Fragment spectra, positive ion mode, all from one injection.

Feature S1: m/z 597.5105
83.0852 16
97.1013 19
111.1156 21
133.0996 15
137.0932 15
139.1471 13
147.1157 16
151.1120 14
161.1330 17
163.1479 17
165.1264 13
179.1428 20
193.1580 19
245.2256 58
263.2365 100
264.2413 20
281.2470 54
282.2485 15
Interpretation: Composition C36H69O6+; not identified further. Class: Fatty Acyls. RT = 436 s.
Peak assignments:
281.2470 C18H33O2+
263.2365 C18H31O+
245.2256 C18H29+
193.1580 C13H21O+
179.1428 C12H19O+
165.1264 C11H17O+
163.1479 C12H19+
151.1120 C10H15O+
147.1157 C11H15+
139.1471 C10H19+
111.1156 C8H15+
97.1013 C7H13+
83.0852 C6H11+

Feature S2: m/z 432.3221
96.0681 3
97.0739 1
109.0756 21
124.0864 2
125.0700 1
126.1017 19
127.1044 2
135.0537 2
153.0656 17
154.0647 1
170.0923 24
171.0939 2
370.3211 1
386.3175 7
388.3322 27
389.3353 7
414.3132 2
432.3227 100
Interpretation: Ion C25H42N3O3+, likely [M+H]+ of C25H41N3O3; structure open. Class: Carboxylic acids and derivatives. RT = 396 s.
Peak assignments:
432.3227 precursor
388.3322 C24H42N3O+ (loss of CO2)
370.3211 C24H40N3+ (loss of CH2O3)
170.0923 C7H12N3O2+
154.0647 C11H8N+
153.0656 C7H9N2O2+
126.1017 C6H12N3+
125.0700 C6H9N2O+
124.0864 C6H10N3+
109.0756 C6H9N2+

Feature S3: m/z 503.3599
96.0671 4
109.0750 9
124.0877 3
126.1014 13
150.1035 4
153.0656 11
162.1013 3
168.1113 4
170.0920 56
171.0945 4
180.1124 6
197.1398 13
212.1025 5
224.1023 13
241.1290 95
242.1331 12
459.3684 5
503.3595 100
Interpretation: Ion C28H47N4O4+, likely [M+H]+ of C28H46N4O4; structure open. RT = 391 s.
Peak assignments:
503.3595 precursor
459.3684 C27H47N4O2+ (loss of CO2)
241.1290 C10H17N4O3+
224.1023 C10H14N3O3+
212.1025 C9H14N3O3+
197.1398 C9H17N4O+
180.1124 C9H14N3O+
170.0920 C7H12N3O2+
153.0656 C7H9N2O2+
126.1014 C6H12N3+
109.0750 C6H9N2+
Ranked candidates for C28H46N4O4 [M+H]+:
CCCCCC=CCC=CCCCCCCCC(=O)NCCC(=O)NC(Cc1cncn1C)C(=O)O (in silico), p=0.22
none of these, p=0.78

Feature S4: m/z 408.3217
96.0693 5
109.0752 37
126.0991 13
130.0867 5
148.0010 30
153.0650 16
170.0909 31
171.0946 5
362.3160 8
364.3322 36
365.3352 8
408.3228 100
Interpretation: Ion C23H42N3O3+, likely [M+H]+ of C23H41N3O3; structure open. Class: Carboxylic acids and derivatives. RT = 408 s.
Peak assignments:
408.3228 precursor
364.3322 C22H42N3O+ (loss of CO2)
362.3160 C22H40N3O+ (loss of CH2O2)
170.0909 C7H12N3O2+
153.0650 C7H9N2O2+
130.0867 C6H12NO2+
109.0752 C6H9N2+
Ranked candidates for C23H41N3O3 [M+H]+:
CCCCCCCCCCCCCCCC(=O)NC(Cc1cncn1C)C(=O)O (in silico), p=0.22
none of these, p=0.78

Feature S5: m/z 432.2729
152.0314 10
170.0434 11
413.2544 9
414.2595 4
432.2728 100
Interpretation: Ion C23H39NNaO5+, likely [M+Na]+ of C23H39NO5; structure open. Class: Carboxylic acids and derivatives. RT = 450 s.
Peak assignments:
432.2728 precursor
170.0434 C7H8NO4+
152.0314 C5H7NNaO3+

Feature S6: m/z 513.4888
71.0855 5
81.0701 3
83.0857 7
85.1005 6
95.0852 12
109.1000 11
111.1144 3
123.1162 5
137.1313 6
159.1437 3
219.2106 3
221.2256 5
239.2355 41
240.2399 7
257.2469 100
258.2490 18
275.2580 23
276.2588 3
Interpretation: Composition C32H65O4+; not identified further. Class: Fatty Acyls. RT = 533 s.
Peak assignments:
275.2580 C16H35O3+
257.2469 C16H33O2+
239.2355 C16H31O+
221.2256 C16H29+
137.1313 C10H17+
123.1162 C9H15+
109.1000 C8H13+
95.0852 C7H11+
85.1005 C6H13+
83.0857 C6H11+
71.0855 C5H11+

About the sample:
Source given for the study: food metagenome
MS platform: maXis
Extract: ethanol
Material: food and beverage
Method: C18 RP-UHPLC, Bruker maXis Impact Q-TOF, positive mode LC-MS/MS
Project: Global Foodomics dataset 3500
Tags: food
Repository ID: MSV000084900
